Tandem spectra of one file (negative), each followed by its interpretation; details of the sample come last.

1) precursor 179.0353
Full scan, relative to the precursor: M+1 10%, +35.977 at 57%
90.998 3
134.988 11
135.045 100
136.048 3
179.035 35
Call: Ion C9H7O4-, likely [M-H]- of C9H8O4; structure open. (p = 0.99). RT 343 s. Collision energy 30.

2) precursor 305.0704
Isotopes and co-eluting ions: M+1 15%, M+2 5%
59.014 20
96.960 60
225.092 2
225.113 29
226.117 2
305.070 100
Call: Main product ions: 225.113 C12H17O4-, 96.960 HO4S-, 59.014 C2H3O2-. Ion C12H17O7S-, likely [M-H]- of C12H18O7S; structure open. (p = 1.00). RT 340 s. Collision energy 30.
Possible structures for C12H18O7S [M-H]- (probability): Sulfo jasmonate, O=C(O)CC1CCC(=O)C1CC=CCCOS(=O)(=O)O, p=0.30 | CC(C=CCC1C(=O)CCC1CC(=O)O)OS(=O)(=O)O, p=0.07 | not listed, p=0.63

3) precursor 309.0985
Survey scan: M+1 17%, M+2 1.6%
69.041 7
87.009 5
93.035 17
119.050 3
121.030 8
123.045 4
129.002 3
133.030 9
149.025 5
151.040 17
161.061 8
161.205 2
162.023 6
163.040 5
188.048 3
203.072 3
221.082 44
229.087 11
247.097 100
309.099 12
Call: Best ion formula, uncertain: C15H17O7-. (p = 0.79). RT 341 s. Collision energy 30.

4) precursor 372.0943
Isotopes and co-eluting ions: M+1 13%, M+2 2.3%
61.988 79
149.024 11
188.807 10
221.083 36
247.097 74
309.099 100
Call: Level 4: C15H18NO10-. RT 348 s. Collision energy 30.

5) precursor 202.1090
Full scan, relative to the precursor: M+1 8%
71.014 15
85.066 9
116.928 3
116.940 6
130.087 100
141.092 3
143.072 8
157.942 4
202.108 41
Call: Ion C9H16NO4-, likely [M-H]- of C9H17NO4; structure open. Class: Carboxylic acids and derivatives. (p = 0.98). RT 339 s. Collision energy 30.

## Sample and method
MS platform: Thermo Scientific Q Exactive Plus
MassIVE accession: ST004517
